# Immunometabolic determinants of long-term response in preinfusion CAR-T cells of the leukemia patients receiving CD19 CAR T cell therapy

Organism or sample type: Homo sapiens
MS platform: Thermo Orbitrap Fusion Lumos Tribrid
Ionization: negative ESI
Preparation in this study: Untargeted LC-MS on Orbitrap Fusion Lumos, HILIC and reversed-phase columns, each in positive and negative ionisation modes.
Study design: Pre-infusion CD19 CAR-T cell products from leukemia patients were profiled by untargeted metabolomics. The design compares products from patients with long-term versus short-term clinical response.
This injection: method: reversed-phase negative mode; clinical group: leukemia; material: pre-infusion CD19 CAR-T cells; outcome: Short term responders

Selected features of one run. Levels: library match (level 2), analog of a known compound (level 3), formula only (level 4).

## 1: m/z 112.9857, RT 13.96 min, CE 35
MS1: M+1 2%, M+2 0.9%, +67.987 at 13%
[112.9852:4] <precursor>
[85.0292:1]
[84.9904:1]
[69.0343:2]
[68.9954:100] <CF3->
Best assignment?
Likely formula C2HF3O2 ([M-H]-, ion C2F3O2-). Class: Carboxylic acids and derivatives.
Ranked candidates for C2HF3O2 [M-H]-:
- Trifluoroacetic acid, O=C(O)C(F)(F)F (53%)
- something else (47%)

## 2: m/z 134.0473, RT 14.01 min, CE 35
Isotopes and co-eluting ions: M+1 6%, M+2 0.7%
[134.0468:100] <precursor>
[107.0360:38] <C4H3N4->
[92.0251:11] <C4H2N3->
[68.0251:1]
[65.0142:3] <C3HN2->
Annotation?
Adenine, Nc1nc[nH]c2ncnc1-2; C5H5N5, [M-H]-. No standard was run.
Ranked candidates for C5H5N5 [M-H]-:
- Adenine, Nc1nc[nH]c2ncnc1-2 (95%)
- something else (5%)

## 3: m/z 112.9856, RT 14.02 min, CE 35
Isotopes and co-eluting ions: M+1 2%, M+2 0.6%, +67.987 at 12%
[112.9852:4] <precursor>
[85.0292:1]
[84.9904:1]
[69.0343:2]
[68.9954:100] <CF3->
Which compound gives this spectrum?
Likely formula C2HF3O2 ([M-H]-, ion C2F3O2-).
Ranked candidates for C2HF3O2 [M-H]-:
- Trifluoroacetic acid, O=C(O)C(F)(F)F (53%)
- something else (47%)

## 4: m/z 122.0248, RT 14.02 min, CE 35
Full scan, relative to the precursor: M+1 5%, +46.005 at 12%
[122.0242:67] <precursor>
[94.0294:100] <C5H4NO->
[87.0370:3]
[81.9641:3]
[78.8741:3]
[66.0345:21] <C4H4N->
[64.9630:3]
[61.9880:6]
Best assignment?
Likely formula C6H5NO2 ([M-H]-, ion C6H4NO2-).
Ranked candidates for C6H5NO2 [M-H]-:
- 1H-pyrrole-2,5-dicarbaldehyde, O=Cc1ccc(C=O)[nH]1 (11%)
- 1H-pyrrole-2,4-dicarbaldehyde, O=Cc1c[nH]c(C=O)c1 (11%)
- 1H-pyrrole-2,3-dicarbaldehyde, O=Cc1cc[nH]c1C=O (4%)
- something else (74%)

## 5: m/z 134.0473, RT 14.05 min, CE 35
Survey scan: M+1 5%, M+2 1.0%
[134.0466:100] <precursor>
[107.0358:37] <C4H3N4->
[92.0250:10] <C4H2N3->
[68.0250:1]
[65.0141:3] <C3HN2->
Best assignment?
Adenine, Nc1nc[nH]c2ncnc1-2; C5H5N5, [M-H]-. No standard was run.
Ranked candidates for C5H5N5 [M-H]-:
- Adenine, Nc1nc[nH]c2ncnc1-2 (95%)
- something else (5%)

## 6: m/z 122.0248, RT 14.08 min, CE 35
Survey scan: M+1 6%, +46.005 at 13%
[122.0242:67] <precursor>
[94.0294:100] <C5H4NO->
[66.0345:28] <C4H4N->
[61.9880:4]
Annotation?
Likely formula C6H5NO2 ([M-H]-, ion C6H4NO2-).
Ranked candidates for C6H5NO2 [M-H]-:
- 1H-pyrrole-2,5-dicarbaldehyde, O=Cc1ccc(C=O)[nH]1 (11%)
- 1H-pyrrole-2,4-dicarbaldehyde, O=Cc1c[nH]c(C=O)c1 (11%)
- 1H-pyrrole-2,3-dicarbaldehyde, O=Cc1cc[nH]c1C=O (4%)
- something else (74%)

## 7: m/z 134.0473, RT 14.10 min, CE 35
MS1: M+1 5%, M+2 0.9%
[134.0466:100] <precursor>
[107.0359:34] <C4H3N4->
[92.0250:9] <C4H2N3->
[68.0250:1]
[65.0141:3] <C3HN2->
What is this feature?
Adenine, Nc1nc[nH]c2ncnc1-2; C5H5N5, [M-H]-. No standard was run.
Ranked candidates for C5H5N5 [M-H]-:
- Adenine, Nc1nc[nH]c2ncnc1-2 (95%)
- something else (5%)

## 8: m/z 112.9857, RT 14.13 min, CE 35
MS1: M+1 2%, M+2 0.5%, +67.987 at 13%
[112.9852:3] <precursor>
[85.0291:1]
[84.9903:1]
[69.0343:3]
[68.9954:100] <CF3->
What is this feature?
Likely formula C2HF3O2 ([M-H]-, ion C2F3O2-). Class: Carboxylic acids and derivatives.
Ranked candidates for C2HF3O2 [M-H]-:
- Trifluoroacetic acid, O=C(O)C(F)(F)F (53%)
- something else (47%)

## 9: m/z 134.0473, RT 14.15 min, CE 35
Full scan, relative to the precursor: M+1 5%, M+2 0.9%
[134.0468:100] <precursor>
[107.0360:35] <C4H3N4->
[92.0251:10] <C4H2N3->
[68.0251:1]
[65.0142:2] <C3HN2->
What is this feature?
Adenine, Nc1nc[nH]c2ncnc1-2; C5H5N5, [M-H]-. No standard was run.
Ranked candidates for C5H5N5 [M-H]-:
- Adenine, Nc1nc[nH]c2ncnc1-2 (95%)
- something else (5%)

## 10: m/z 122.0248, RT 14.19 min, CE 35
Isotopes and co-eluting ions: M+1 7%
[122.0243:72] <precursor>
[94.0294:100] <C5H4NO->
[85.9295:5]
[78.0577:3]
[76.9165:3]
[66.0346:22] <C4H4N->
[61.9881:6]
Annotation?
Likely formula C6H5NO2 ([M-H]-, ion C6H4NO2-).
Ranked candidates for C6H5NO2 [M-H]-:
- 1H-pyrrole-2,5-dicarbaldehyde, O=Cc1ccc(C=O)[nH]1 (11%)
- 1H-pyrrole-2,4-dicarbaldehyde, O=Cc1c[nH]c(C=O)c1 (11%)
- 1H-pyrrole-2,3-dicarbaldehyde, O=Cc1cc[nH]c1C=O (4%)
- something else (74%)

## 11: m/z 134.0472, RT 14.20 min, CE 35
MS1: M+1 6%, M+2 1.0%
[134.0467:100] <precursor>
[107.0359:34] <C4H3N4->
[92.0250:9] <C4H2N3->
[80.0252:1] <C3H2N3->
[68.0250:1]
[65.0142:2] <C3HN2->
Which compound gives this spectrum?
Adenine, C5H5N5, [M-H]-, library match (level 2). SMILES Nc1ncnc2[nH]cnc12. Compound class: Imidazopyrimidines.

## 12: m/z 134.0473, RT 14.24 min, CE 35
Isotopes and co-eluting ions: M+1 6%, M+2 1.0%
[134.0467:100] <precursor>
[107.0359:35] <C4H3N4->
[92.0251:10] <C4H2N3->
[68.0251:1]
[65.0142:3] <C3HN2->
Which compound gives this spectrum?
Adenine, Nc1nc[nH]c2ncnc1-2; C5H5N5, [M-H]-. No standard was run.
Ranked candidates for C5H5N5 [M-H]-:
- Adenine, Nc1nc[nH]c2ncnc1-2 (95%)
- something else (5%)

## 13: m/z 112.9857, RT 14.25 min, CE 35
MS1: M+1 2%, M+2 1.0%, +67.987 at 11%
[112.9853:3] <precursor>
[85.0291:1]
[84.9905:1]
[69.0343:3]
[68.9955:100] <CF3->
Which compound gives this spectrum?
Likely formula C2HF3O2 ([M-H]-, ion C2F3O2-). Class: Carboxylic acids and derivatives.
Ranked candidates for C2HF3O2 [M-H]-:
- Trifluoroacetic acid, O=C(O)C(F)(F)F (53%)
- something else (47%)

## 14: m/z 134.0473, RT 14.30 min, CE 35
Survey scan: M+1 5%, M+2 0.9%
[134.0466:100] <precursor>
[107.0359:39] <C4H3N4->
[92.0250:11] <C4H2N3->
[80.0252:1] <C3H2N3->
[68.0250:1]
[65.0141:3] <C3HN2->
What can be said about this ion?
Neutral formula C5H5N5 ([M-H]-); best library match Adenine, SMILES c1nc(N)c2nc[nH]c2n1.

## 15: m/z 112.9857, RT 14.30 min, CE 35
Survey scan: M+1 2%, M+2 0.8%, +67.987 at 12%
[112.9850:3] <precursor>
[85.0290:1]
[84.9902:1]
[69.0342:3]
[68.9954:100] <CF3->
Which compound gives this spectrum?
Likely formula C2HF3O2 ([M-H]-, ion C2F3O2-). Class: Carboxylic acids and derivatives.
Ranked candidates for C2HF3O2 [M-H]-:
- Trifluoroacetic acid, O=C(O)C(F)(F)F (53%)
- something else (47%)

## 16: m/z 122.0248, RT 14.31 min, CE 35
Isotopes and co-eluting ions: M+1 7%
[122.0244:80] <precursor>
[94.0295:100] <C5H4NO->
[73.1070:3]
[66.0346:26] <C4H4N->
[61.9881:5]
Which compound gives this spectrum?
Likely formula C6H5NO2 ([M-H]-, ion C6H4NO2-).
Ranked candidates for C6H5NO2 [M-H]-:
- 1H-pyrrole-2,5-dicarbaldehyde, O=Cc1ccc(C=O)[nH]1 (11%)
- 1H-pyrrole-2,4-dicarbaldehyde, O=Cc1c[nH]c(C=O)c1 (11%)
- 1H-pyrrole-2,3-dicarbaldehyde, O=Cc1cc[nH]c1C=O (4%)
- something else (74%)

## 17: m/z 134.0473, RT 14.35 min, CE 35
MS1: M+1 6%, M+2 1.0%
[134.0468:100] <precursor>
[107.0360:37] <C4H3N4->
[92.0251:11] <C4H2N3->
[68.0252:1]
[65.0142:2] <C3HN2->
What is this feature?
Adenine, Nc1nc[nH]c2ncnc1-2; C5H5N5, [M-H]-. No standard was run.
Ranked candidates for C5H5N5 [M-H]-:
- Adenine, Nc1nc[nH]c2ncnc1-2 (95%)
- something else (5%)

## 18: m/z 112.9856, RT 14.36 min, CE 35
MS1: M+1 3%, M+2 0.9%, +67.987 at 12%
[112.9851:3] <precursor>
[85.0290:2]
[84.9903:1]
[69.0341:2]
[68.9954:100] <CF3->
Identity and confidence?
Likely formula C2HF3O2 ([M-H]-, ion C2F3O2-). Class: Carboxylic acids and derivatives.
Ranked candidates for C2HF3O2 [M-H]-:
- Trifluoroacetic acid, O=C(O)C(F)(F)F (53%)
- something else (47%)

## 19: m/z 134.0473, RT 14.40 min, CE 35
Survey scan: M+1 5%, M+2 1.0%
[134.0466:100] <precursor>
[107.0359:34] <C4H3N4->
[92.0250:10] <C4H2N3->
[80.0251:1] <C3H2N3->
[68.0250:1]
[65.0141:3] <C3HN2->
What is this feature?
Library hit: Adenine; C5H5N5; [M-H]-; c1nc(N)c2nc[nH]c2n1.

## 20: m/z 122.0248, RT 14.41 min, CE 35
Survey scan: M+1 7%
[122.0244:67] <precursor>
[108.0163:3]
[100.8752:3]
[94.0295:100] <C5H4NO->
[66.0346:21] <C4H4N->
[61.9881:7]
Best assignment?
Likely formula C6H5NO2 ([M-H]-, ion C6H4NO2-).
Ranked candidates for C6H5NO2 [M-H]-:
- 1H-pyrrole-2,5-dicarbaldehyde, O=Cc1ccc(C=O)[nH]1 (11%)
- 1H-pyrrole-2,4-dicarbaldehyde, O=Cc1c[nH]c(C=O)c1 (11%)
- 1H-pyrrole-2,3-dicarbaldehyde, O=Cc1cc[nH]c1C=O (4%)
- something else (74%)

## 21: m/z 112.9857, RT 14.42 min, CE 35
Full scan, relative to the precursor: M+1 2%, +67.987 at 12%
[112.9852:3] <precursor>
[85.0291:1]
[84.9903:2]
[69.0343:2]
[68.9954:100] <CF3->
Identity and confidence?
Likely formula C2HF3O2 ([M-H]-, ion C2F3O2-). Class: Carboxylic acids and derivatives.
Ranked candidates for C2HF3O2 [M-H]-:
- Trifluoroacetic acid, O=C(O)C(F)(F)F (53%)
- something else (47%)

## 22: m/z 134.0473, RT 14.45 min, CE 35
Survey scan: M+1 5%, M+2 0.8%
[134.0467:100] <precursor>
[107.0359:32] <C4H3N4->
[92.0250:11] <C4H2N3->
[68.0250:1]
[65.0141:2] <C3HN2->
What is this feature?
Adenine, Nc1nc[nH]c2ncnc1-2; C5H5N5, [M-H]-. No standard was run.
Ranked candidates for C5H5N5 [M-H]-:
- Adenine, Nc1nc[nH]c2ncnc1-2 (95%)
- something else (5%)

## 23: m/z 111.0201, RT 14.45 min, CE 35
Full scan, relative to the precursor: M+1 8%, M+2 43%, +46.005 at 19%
[111.0196:100] <precursor>
[67.0298:6] <C3H3N2->
[60.0331:5]
[55.0186:7] <C3H3O->
Identity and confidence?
Likely formula C4H4N2O2 ([M-H]-, ion C4H3N2O2-).
Ranked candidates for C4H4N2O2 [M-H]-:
- 3H-imidazole-4-carboxylic acid, O=C(O)c1c[nH]cn1 (26%)
- 1H-pyrazole-5-carboxylic acid, O=C(O)c1cc[nH]n1 (7%)
- something else (67%)

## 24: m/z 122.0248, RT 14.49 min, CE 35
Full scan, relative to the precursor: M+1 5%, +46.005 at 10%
[122.0243:77] <precursor>
[94.0294:100] <C5H4NO->
[93.0296:3]
[85.9299:3]
[79.0900:3]
[78.0574:3]
[66.0345:25] <C4H4N->
[61.9880:6]
Best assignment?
Likely formula C6H5NO2 ([M-H]-, ion C6H4NO2-).
Ranked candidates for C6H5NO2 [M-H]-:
- 1H-pyrrole-2,5-dicarbaldehyde, O=Cc1ccc(C=O)[nH]1 (11%)
- 1H-pyrrole-2,4-dicarbaldehyde, O=Cc1c[nH]c(C=O)c1 (11%)
- 1H-pyrrole-2,3-dicarbaldehyde, O=Cc1cc[nH]c1C=O (4%)
- something else (74%)

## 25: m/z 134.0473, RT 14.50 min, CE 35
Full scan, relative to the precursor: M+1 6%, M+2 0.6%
[134.0467:100] <precursor>
[107.0359:36] <C4H3N4->
[92.0250:11] <C4H2N3->
[68.0250:1]
[65.0142:3] <C3HN2->
What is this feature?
Adenine, Nc1nc[nH]c2ncnc1-2; C5H5N5, [M-H]-. No standard was run.
Ranked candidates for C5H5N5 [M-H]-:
- Adenine, Nc1nc[nH]c2ncnc1-2 (95%)
- something else (5%)
